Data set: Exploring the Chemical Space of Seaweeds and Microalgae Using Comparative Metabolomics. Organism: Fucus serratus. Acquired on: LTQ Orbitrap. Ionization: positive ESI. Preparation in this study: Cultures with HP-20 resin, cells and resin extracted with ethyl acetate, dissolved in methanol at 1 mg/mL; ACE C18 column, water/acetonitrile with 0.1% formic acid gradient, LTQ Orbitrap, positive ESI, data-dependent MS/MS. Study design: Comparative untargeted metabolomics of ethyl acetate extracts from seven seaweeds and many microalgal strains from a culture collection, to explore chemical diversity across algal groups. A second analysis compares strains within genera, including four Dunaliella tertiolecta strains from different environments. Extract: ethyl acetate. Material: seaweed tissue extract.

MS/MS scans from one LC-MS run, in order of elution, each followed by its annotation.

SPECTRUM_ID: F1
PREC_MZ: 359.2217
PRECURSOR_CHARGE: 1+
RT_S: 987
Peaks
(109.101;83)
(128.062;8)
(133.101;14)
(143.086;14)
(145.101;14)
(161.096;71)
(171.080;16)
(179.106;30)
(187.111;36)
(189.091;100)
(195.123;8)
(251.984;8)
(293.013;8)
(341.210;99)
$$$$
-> The ion is C22H31O4+.
Peak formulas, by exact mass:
m/z 109.101 C8H13+
m/z 133.101 C10H13+
m/z 143.086 C11H11+
m/z 145.101 C11H13+
m/z 161.096 C11H13O+
m/z 171.080 C12H11O+
m/z 179.106 C11H15O2+
m/z 187.111 C13H15O+
m/z 189.091 C12H13O2+
m/z 341.210 C22H29O3+ (H2O lost)

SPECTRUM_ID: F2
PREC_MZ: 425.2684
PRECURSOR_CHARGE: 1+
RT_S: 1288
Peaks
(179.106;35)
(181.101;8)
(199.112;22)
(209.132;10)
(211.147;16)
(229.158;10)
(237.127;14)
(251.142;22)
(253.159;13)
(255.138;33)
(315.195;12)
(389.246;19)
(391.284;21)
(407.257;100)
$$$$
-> The ion is C27H37O4+.
Peak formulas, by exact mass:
m/z 179.106 C11H15O2+
m/z 181.101 C14H13+
m/z 199.112 C14H15O+
m/z 209.132 C16H17+
m/z 211.147 C16H19+
m/z 229.158 C16H21O+
m/z 237.127 C17H17O+
m/z 251.142 C18H19O+
m/z 253.159 C18H21O+
m/z 255.138 C17H19O2+
m/z 315.195 C20H27O3+
m/z 389.246 C27H33O2+ (2 H2O lost)
m/z 407.257 C27H35O3+ (H2O lost)

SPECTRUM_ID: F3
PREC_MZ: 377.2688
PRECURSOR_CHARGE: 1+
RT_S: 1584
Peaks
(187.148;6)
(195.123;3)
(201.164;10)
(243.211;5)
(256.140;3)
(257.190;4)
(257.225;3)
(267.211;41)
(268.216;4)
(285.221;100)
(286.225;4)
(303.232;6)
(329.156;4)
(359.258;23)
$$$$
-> The ion is C23H37O4+.
Peak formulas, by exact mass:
m/z 187.148 C14H19+
m/z 201.164 C15H21+
m/z 243.211 C18H27+
m/z 257.190 C18H25O+
m/z 267.211 C20H27+
m/z 285.221 C20H29O+ (C3H8O3 lost)
m/z 303.232 C20H31O2+ (C3H6O2 lost)
m/z 359.258 C23H35O3+ (H2O lost)

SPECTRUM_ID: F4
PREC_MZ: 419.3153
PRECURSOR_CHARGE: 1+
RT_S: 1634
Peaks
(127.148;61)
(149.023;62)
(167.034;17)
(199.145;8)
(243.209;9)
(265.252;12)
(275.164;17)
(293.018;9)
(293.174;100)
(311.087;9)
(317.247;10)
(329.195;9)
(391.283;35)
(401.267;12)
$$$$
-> Likely formula C26H42O4 ([M+H]+, ion C26H43O4+). Class: Benzene and substituted derivatives.
Ranked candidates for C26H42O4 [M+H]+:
Diisononyl phthalate, CC(C)CCCCCCOC(=O)c1ccccc1C(=O)OCCCCCCC(C)C (25%)
Bis(3,5,5-trimethylhexyl) phthalate, CC(CCOC(=O)c1ccccc1C(=O)OCCC(C)CC(C)(C)C)CC(C)(C)C (11%)
bis(3,5,5-trimethylhexyl) benzene-1,4-dicarboxylate, CC(CCOC(=O)c1ccc(C(=O)OCCC(C)CC(C)(C)C)cc1)CC(C)(C)C (9%)
Di(2,6-dimethyl-4-heptyl) phthalate, CC(C)CC(CC(C)C)OC(=O)c1ccccc1C(=O)OC(CC(C)C)CC(C)C (4%)
not listed (51%)
Peak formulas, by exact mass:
m/z 127.148 C9H19+
m/z 149.023 C8H5O3+
m/z 167.034 C8H7O4+
m/z 275.164 C17H23O3+
m/z 293.174 C17H25O4+
m/z 317.247 C21H33O2+
m/z 391.283 C24H39O4+ (C2H4 lost)

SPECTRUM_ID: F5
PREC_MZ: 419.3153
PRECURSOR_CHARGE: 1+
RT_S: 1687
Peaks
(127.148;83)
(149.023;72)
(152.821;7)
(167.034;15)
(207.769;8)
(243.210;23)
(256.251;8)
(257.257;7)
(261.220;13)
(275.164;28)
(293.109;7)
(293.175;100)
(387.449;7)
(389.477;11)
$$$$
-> Likely formula C26H42O4 ([M+H]+, ion C26H43O4+). Class: Benzene and substituted derivatives.
Ranked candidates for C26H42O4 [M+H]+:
Diisononyl phthalate, CC(C)CCCCCCOC(=O)c1ccccc1C(=O)OCCCCCCC(C)C (25%)
Bis(3,5,5-trimethylhexyl) phthalate, CC(CCOC(=O)c1ccccc1C(=O)OCCC(C)CC(C)(C)C)CC(C)(C)C (11%)
bis(3,5,5-trimethylhexyl) benzene-1,4-dicarboxylate, CC(CCOC(=O)c1ccc(C(=O)OCCC(C)CC(C)(C)C)cc1)CC(C)(C)C (9%)
Di(2,6-dimethyl-4-heptyl) phthalate, CC(C)CC(CC(C)C)OC(=O)c1ccccc1C(=O)OC(CC(C)C)CC(C)C (4%)
not listed (51%)
Peak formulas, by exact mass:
m/z 127.148 C9H19+
m/z 149.023 C8H5O3+
m/z 167.034 C8H7O4+
m/z 243.210 C18H27+
m/z 275.164 C17H23O3+
m/z 293.175 C17H25O4+

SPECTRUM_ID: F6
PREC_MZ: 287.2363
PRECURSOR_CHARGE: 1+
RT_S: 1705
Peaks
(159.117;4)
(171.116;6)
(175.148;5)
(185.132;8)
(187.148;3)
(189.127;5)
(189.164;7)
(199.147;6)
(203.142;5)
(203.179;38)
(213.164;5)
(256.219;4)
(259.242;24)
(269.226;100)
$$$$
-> The ion is C20H31O+.
Peak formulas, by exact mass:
m/z 171.116 C13H15+
m/z 175.148 C13H19+
m/z 185.132 C14H17+
m/z 189.127 C13H17O+ (C7H14 lost)
m/z 189.164 C14H21+ (C6H10O lost)
m/z 199.147 C15H19+ (C5H12O lost)
m/z 203.142 C14H19O+ (C6H12 lost)
m/z 203.179 C15H23+ (C5H8O lost)
m/z 213.164 C16H21+ (C4H10O lost)
m/z 259.242 C19H31+ (CO lost)
m/z 269.226 C20H29+ (H2O lost)

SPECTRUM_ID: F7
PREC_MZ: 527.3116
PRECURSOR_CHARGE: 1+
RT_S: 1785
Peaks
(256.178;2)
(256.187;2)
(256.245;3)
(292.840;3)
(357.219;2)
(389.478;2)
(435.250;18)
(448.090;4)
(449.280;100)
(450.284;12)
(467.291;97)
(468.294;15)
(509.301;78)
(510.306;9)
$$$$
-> Ion formula probably C30H43N2O6+.
Peak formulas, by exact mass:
m/z 435.250 C23H35N2O6+ (C7H8 lost)
m/z 449.280 C28H37N2O3+ (C2H6O3 lost)
m/z 467.291 C28H39N2O4+ (C2H4O2 lost)
m/z 509.301 C30H41N2O5+ (H2O lost)

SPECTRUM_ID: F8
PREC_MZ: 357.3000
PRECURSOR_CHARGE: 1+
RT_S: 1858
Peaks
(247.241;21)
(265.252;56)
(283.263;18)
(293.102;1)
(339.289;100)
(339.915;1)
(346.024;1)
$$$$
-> Likely formula C21H40O4 ([M+H]+, ion C21H41O4+). Class: Glycerolipids.
Peak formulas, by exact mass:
m/z 247.241 C18H31+
m/z 265.252 C18H33O+ (C3H8O3 lost)
m/z 283.263 C18H35O2+ (C3H6O2 lost)
m/z 339.289 C21H39O3+ (H2O lost)
